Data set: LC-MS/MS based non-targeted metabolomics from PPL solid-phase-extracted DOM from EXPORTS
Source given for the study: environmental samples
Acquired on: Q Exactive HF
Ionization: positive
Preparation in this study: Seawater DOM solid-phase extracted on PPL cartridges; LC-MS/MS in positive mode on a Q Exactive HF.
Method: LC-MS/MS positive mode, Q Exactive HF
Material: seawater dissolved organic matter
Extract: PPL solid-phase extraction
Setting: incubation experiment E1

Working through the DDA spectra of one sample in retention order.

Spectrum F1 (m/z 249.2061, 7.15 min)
> 30 % | 59.050 [C3H7O+ (C10H22O3 lost)]
10–30 % | 57.070 [C4H9+ (C9H20O4 lost)],217.800
≤ 10 % | 107.086 [C8H11+ (C5H18O4 lost)],122.110,231.139,93.070 [C7H9+ (C6H20O4 lost)],203.142,81.071 [C6H9+ (C7H20O4 lost)],121.102,189.091,119.086
What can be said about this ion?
Ion C13H29O4+, likely [M+H]+ of C13H28O4; structure open. Class: Organooxygen compounds.

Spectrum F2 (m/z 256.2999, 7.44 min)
> 30 % | 256.300 [precursor]
10–30 % | 71.086 [C5H11+ (C12H27N lost)],144.175 [C9H22N+ (C8H16 lost)],57.071 [C4H9+ (C13H29N lost)],216.991
≤ 10 % | 88.076,74.097 [C4H12N+ (C13H26 lost)],100.102,185.895,114.042,80.057
What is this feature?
Ion formula C17H38N+; adduct and structure open. Class: Organonitrogen compounds.

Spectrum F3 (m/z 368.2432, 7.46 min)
> 30 % | 217.159 [C15H21O+ (C5H13NO4 lost)],74.097 [C4H12N+],199.149 [C15H19+ (C5H15NO5 lost)],269.190 [C19H25O+ (CH9NO4 lost)]
10–30 % | 287.201 [C19H27O2+ (CH7NO3 lost)],197.132 [C15H17+ (C5H17NO5 lost)],217.935,71.050 [C4H7O+]
≤ 10 % | 109.102 [C8H13+],143.086 [C11H11+],95.086 [C7H11+],303.328,57.071 [C4H9+],173.133 [C13H17+ (C7H17NO5 lost)],100.946,100.953,81.070 [C6H9+],51.033
What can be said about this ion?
Formula only (level 4): ion C20H34NO5+; adduct uncertain.

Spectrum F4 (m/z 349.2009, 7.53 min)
> 30 % | 151.076 [C9H11O2+ (C11H18O3 lost)],285.184,239.180 [C18H23+ (C2H6O5 lost)],243.174,241.194
10–30 % | 105.070 [C8H9+],179.070 [C10H11O3+ (C10H18O2 lost)],135.081 [C9H11O+],197.132,303.194,123.080 [C8H11O+],153.127 [C10H17O+ (C10H12O4 lost)],119.049 [C8H7O+],185.133 [C14H17+ (C6H12O5 lost)],183.117 [C14H15+ (C6H14O5 lost)],267.174,199.148 [C15H19+ (C5H10O5 lost)],107.086 [C8H11+],157.100,225.164 [C17H21+ (C3H8O5 lost)],331.189,95.086 [C7H11+],93.070 [C7H9+],171.116,133.101 [C10H13+],119.085 [C9H11+],215.143,123.117 [C9H15+]
Which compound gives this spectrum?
Ion C20H29O5+, likely [M+H]+ of C20H28O5; structure open.

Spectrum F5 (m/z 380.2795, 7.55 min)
> 30 % | 74.097 [C4H12N+]
10–30 % | 57.071 [C4H9+]
≤ 10 % | 113.927,110.997,107.878
Identity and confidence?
Ion formula C22H38NO4+; adduct and structure open.

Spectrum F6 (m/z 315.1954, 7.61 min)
> 30 % | 315.196 [precursor],269.190 [C19H25O+ (CH2O2 lost)],213.128 [C15H17O+ (C5H10O2 lost)],251.180 [C19H23+ (CH2O2 + H2O lost)]
10–30 % | 241.195 [C18H25+ (C2H2O3 lost)],297.185 [C20H25O2+ (H2O lost)],217.120,287.200,254.167,161.096 [C11H13O+ (C9H14O2 lost)],259.134 [C16H19O3+ (C4H8 lost)]
≤ 10 % | 227.180 [C17H23+ (C3H4O3 lost)],145.101 [C11H13+ (C9H14O3 lost)],185.132 [C14H17+ (C6H10O3 lost)],195.117 [C15H15+ (C5H12O3 lost)],159.116,171.117 [C13H15+ (C7H12O3 lost)],107.086 [C8H11+],209.132 [C16H17+ (C4H10O3 lost)],83.049,95.086 [C7H11+],197.132 [C15H17+ (C5H10O3 lost)],93.070 [C7H9+],236.156,147.117 [C11H15+ (C9H12O3 lost)],81.070,157.102 [C12H13+ (C8H14O3 lost)],211.148 [C16H19+ (C4H8O3 lost)]
What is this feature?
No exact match. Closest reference: 7-oxo-13-epi-pimara-8,15-dien-18-oic acid, C=CC1(C)CCC2=C(C1)C(=O)CC1C(C)(C(=O)O)CCCC21C ([M+H]+ 317.2111), shifted by -2.0157 (-H2). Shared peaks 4, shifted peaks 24. Likely C20H26O3, observed as [M+H]+. The link is tentative.

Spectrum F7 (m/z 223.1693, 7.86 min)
> 30 % | 95.086 [C7H11+ (C7H12O2 lost)],81.070 [C6H9+ (C8H14O2 lost)],67.055 [C5H7+ (C9H16O2 lost)]
10–30 % | 93.070 [C7H9+ (C7H14O2 lost)],109.101 [C8H13+ (C6H10O2 lost)],107.086 [C8H11+ (C6H12O2 lost)],121.101 [C9H13+ (C5H10O2 lost)],79.055 [C6H7+ (C8H16O2 lost)],171.014,223.170 [precursor],69.070 [C5H9+ (C9H14O2 lost)],197.066,55.055 [C4H7+ (C10H16O2 lost)],83.086 [C6H11+ (C8H12O2 lost)]
≤ 10 % | 131.085,135.117 [C10H15+ (C4H8O2 lost)],155.975,187.148 [C14H19+ (2 H2O lost)],145.101 [C11H13+ (C3H10O2 lost)],105.070 [C8H9+ (C6H14O2 lost)],97.065 [C6H9O+ (C8H14O lost)],123.080 [C8H11O+ (C6H12O lost)],149.096 [C10H13O+ (C4H10O lost)],119.086 [C9H11+ (C5H12O2 lost)],177.164 [C13H21+ (CH2O2 lost)],163.148 [C12H19+ (C2H4O2 lost)],123.117 [C9H15+ (C5H8O2 lost)],153.004
Which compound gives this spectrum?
Ion formula C14H23O2+; adduct and structure open.

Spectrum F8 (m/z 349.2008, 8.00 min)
> 30 % | 285.185 [C19H25O2+ (CH2O2 + H2O lost)]
10–30 % | 267.174 [C19H23O+ (CH6O4 lost)],303.196 [C19H27O3+ (CH2O2 lost)],175.112 [C12H15O+ (C8H14O4 lost)],218.073,163.075 [C10H11O2+ (C10H18O3 lost)]
≤ 10 % | 187.148 [C14H19+ (C6H10O5 lost)],109.101 [C8H13+],239.179 [C18H23+ (C2H6O5 lost)],107.086 [C8H11+],225.164 [C17H21+ (C3H8O5 lost)],257.190 [C18H25O+ (C2H4O4 lost)],331.190 [C20H27O4+ (H2O lost)],143.085 [C11H11+],197.133 [C15H17+ (C5H12O5 lost)],147.080 [C10H11O+],121.101 [C9H13+],149.097 [C10H13O+],135.117 [C10H15+],303.329,119.086 [C9H11+],133.101 [C10H13+],167.071 [C9H11O3+ (C11H18O2 lost)],225.127,81.070 [C6H9+],169.102 [C13H13+ (C7H16O5 lost)],159.117 [C12H15+ (C8H14O5 lost)],135.081 [C9H11O+]
Which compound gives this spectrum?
Ion C20H29O5+, likely [M+H]+ of C20H28O5; structure open.
